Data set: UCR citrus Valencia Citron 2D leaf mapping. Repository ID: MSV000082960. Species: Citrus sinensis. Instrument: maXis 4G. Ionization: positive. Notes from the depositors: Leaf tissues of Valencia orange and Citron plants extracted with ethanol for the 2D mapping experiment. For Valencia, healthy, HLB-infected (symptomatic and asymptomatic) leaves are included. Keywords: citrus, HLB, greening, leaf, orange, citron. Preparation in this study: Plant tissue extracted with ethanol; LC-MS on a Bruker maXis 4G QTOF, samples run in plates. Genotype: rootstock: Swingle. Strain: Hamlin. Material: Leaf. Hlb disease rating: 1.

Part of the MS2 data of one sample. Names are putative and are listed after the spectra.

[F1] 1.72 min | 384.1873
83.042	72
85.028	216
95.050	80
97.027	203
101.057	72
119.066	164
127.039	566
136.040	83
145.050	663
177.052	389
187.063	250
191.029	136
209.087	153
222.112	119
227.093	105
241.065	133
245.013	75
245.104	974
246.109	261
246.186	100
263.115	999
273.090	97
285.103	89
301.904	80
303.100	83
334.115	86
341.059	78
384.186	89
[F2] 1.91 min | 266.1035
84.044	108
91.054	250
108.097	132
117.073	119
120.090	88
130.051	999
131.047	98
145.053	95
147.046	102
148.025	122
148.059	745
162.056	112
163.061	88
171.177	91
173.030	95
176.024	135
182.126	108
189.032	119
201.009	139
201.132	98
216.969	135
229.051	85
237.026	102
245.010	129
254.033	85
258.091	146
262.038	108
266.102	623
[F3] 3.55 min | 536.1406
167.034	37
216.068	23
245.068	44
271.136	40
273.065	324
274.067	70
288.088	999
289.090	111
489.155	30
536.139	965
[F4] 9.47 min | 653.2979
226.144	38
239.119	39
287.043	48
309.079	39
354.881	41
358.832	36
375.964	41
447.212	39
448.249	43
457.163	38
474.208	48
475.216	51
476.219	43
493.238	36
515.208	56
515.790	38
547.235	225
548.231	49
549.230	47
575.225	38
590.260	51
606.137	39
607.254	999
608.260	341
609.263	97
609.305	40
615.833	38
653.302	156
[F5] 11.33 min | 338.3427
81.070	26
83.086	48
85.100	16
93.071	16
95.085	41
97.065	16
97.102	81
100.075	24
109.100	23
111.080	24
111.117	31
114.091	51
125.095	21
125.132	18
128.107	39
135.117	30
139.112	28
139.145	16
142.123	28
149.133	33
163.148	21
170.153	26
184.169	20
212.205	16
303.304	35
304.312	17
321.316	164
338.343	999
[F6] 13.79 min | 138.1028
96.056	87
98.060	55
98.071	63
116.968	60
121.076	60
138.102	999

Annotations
F1 (384.1873): The ion is C15H30NO10+. Likely class: Saccharolipids.
Peaks: 384.186: precursor; 222.112: C12H16NO3+; 145.050: C6H9O4+; 127.039: C6H7O3+; 97.027: C5H5O2+; 95.050: C6H7O+; 85.028: C4H5O2+
F2 (266.1035): Likely formula C13H15NO5 ([M+H]+, ion C13H16NO5+). Likely class: Carboxylic acids and derivatives.
Chance of each structure for C13H15NO5 [M+H]+: N-Phenylacetylglutamic acid, O=C(O)CCC(NC(=O)Cc1ccccc1)C(=O)O, p=43%; none of these, p=57%
Peaks: 266.102: precursor; 163.061: C6H11O5+; 148.059: C5H10NO4+; 148.025: C4H6NO5+; 130.051: C5H8NO3+; 91.054: C7H7+; 84.044: C4H6NO+
F3 (536.1406): Likely formula C24H25NO13 ([M+H]+, ion C24H26NO13+).
Peaks: 536.139: precursor; 288.088: C15H14NO5+
F4 (653.2979): Likely formula C37H40N4O7 ([M+H]+, ion C37H41N4O7+). Likely class: Tetrapyrroles and derivatives.
Peaks: 653.302: precursor; 607.254: C35H35N4O6+; 590.260: C36H36N3O5+; 547.235: C33H31N4O4+; 515.208: C31H31O7+; 474.208: C32H28NO3+; 448.249: C28H34NO4+
F5 (338.3427): Likely formula C22H43NO ([M+H]+, ion C22H44NO+). Likely class: Fatty Acyls.
Peaks: 338.343: precursor; 321.316: C22H41O+; 303.304: C22H39+; 184.169: C11H22NO+; 170.153: C10H20NO+; 163.148: C12H19+; 149.133: C11H17+; 142.123: C8H16NO+; 139.112: C9H15O+; 135.117: C10H15+; 128.107: C7H14NO+; 125.132: C9H17+; 125.095: C8H13O+; 114.091: C6H12NO+; 111.117: C8H15+; 111.080: C7H11O+; 109.100: C8H13+; 100.075: C5H10NO+; 97.102: C7H13+; 97.065: C6H9O+; 95.085: C7H11+; 93.071: C7H9+; 85.100: C6H13+; 83.086: C6H11+; 81.070: C6H9+
F6 (138.1028): Likely formula C7H11N3 ([M+H]+, ion C7H12N3+).
Chance of each structure for C7H11N3 [M+H]+: Isaxonine, CC(C)Nc1ncccn1, p=38%; C=CCn1c(N)cnc1C (in silico), p=7%; N-(2-prop-1-en-2-yl-1,5-dihydropyrazol-3-yl)methanimine, C=NC1=CCNN1C(=C)C, p=4%; none of these, p=51%
Peaks: 138.102: precursor; 121.076: C7H9N2+; 98.071: C4H8N3+; 96.056: C4H6N3+
